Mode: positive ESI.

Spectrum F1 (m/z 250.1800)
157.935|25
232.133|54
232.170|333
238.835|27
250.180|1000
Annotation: Composition C15H24NO2+; not identified further. Confidence 0.97. It comes off at 3.1 min.
Assigned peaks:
232.170 = C15H22NO+ (H2O lost)
250.180 = precursor

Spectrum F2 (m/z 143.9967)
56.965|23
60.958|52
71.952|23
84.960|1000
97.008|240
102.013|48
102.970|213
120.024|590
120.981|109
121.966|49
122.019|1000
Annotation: Not annotated. It comes off at 3.2 min.

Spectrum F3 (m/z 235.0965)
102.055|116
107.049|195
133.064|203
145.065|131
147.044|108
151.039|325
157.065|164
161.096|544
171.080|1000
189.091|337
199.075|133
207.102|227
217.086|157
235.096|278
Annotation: Composition C13H15O4+; not identified further. Confidence 1.00. It comes off at 3.3 min.
Assigned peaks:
107.049 = C7H7O+
133.064 = C9H9O+
145.065 = C10H9O+ (C3H6O3 lost)
147.044 = C9H7O2+ (C4H8O2 lost)
151.039 = C8H7O3+ (C5H8O lost)
157.065 = C11H9O+ (C2H6O3 lost)
161.096 = C11H13O+ (C2H2O3 lost)
171.080 = C12H11O+ (CH2O2 + H2O lost)
189.091 = C12H13O2+ (CH2O2 lost)
199.075 = C13H11O2+ (2 H2O lost)
207.102 = C12H15O3+ (CO lost)
217.086 = C13H13O3+ (H2O lost)
235.096 = precursor

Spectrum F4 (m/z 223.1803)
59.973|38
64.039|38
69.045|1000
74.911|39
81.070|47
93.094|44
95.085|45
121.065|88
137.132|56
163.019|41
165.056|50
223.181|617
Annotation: Likely formula C13H22N2O ([M+H]+, ion C13H23N2O+). Confidence 0.93. It comes off at 3.5 min.
Assigned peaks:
69.045 = C3H5N2+
81.070 = C6H9+
95.085 = C7H11+
121.065 = C8H9O+
137.132 = C10H17+ (C3H6N2O lost)
223.181 = precursor
Possible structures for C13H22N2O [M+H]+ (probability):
1-imidazol-1-yldecan-1-one, CCCCCCCCCC(=O)n1ccnc1 9%
5-imidazol-1-yl-5-methyl-2-propan-2-ylcyclohexan-1-ol, CC(C)C1CCC(C)(n2ccnc2)CC1O 4%
something else 87%

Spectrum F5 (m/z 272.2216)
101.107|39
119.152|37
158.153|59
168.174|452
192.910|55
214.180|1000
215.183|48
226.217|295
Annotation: Likely formula C15H29NO3 ([M+H]+, ion C15H30NO3+). Class: Carboxylic acids and derivatives. Confidence 0.99. It comes off at 4.1 min.
Assigned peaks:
158.153 = C9H20NO+
168.174 = C11H22N+
214.180 = C12H24NO2+ (C3H6O lost)
226.217 = C14H28NO+ (CH2O2 lost)
Possible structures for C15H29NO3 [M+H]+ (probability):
CCCCCCCCC(NC(C)CC(C)=O)C(=O)O (in silico) 7%
CCCCCC(O)C=CCNC(C(=O)O)C(C)CC 7%
CCCCCCCCCCNC(CC(C)=O)C(=O)O (in silico) 3%
something else 83%

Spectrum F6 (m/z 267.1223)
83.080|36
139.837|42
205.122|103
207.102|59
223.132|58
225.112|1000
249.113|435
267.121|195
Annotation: Composition C14H19O5+; not identified further. Confidence 1.00. It comes off at 4.2 min.
Assigned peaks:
205.122 = C13H17O2+ (CH2O3 lost)
207.102 = C12H15O3+ (C2H4O2 lost)
223.132 = C13H19O3+ (CO2 lost)
225.112 = C12H17O4+ (C2H2O lost)
249.113 = C14H17O4+ (H2O lost)
267.121 = precursor

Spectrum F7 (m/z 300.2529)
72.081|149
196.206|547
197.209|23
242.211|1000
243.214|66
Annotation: Likely formula C17H33NO3 ([M+H]+, ion C17H34NO3+). Class: Carboxylic acids and derivatives. Confidence 0.97. It comes off at 4.4 min.
Assigned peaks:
72.081 = C4H10N+
196.206 = C13H26N+
242.211 = C14H28NO2+ (C3H6O lost)

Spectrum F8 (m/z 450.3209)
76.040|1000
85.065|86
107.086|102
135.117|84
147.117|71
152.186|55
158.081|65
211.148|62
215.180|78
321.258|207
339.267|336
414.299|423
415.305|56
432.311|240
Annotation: Tentative: Glycoursodeoxycholic acid (C26H43NO5, [M+H]+), C12(C)CCC(O)CC1CC(O)C1C2CCC2(C)C(C(C)CCC(=O)NCC(=O)O)CCC12, or a close isomer. The spectrum does not separate it from glycodeoxycholic acid (CC(CCC(=O)NCC(=O)O)C1CCC2C3CCC4CC(O)CCC4(C)C3CC(O)C12C). Belongs to Lipids and lipid-like molecules / Steroids and steroid derivatives. It comes off at 4.5 min.
Assigned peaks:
76.040 = C2H6NO2+
85.065 = C5H9O+
107.086 = C8H11+
135.117 = C10H15+
147.117 = C11H15+
158.081 = C7H12NO3+
211.148 = C16H19+
215.180 = C16H23+
321.258 = C24H33+
339.267 = C24H35O+
414.299 = C26H40NO3+ (2 H2O lost)
432.311 = C26H42NO4+ (H2O lost)

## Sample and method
Organism or sample type: Homo sapiens
Acquired on: Q Exactive
Preparation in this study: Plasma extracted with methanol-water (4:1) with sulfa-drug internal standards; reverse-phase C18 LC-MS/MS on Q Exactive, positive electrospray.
Clinical group: sleep deprivation
Method: C18 positive mode Q Exactive
Material: blood plasma
Sampling clock time: 5:20
Extract: methanol-water (4:1)
Time: Visit1
Study: ONR Primary - Human-Plasma
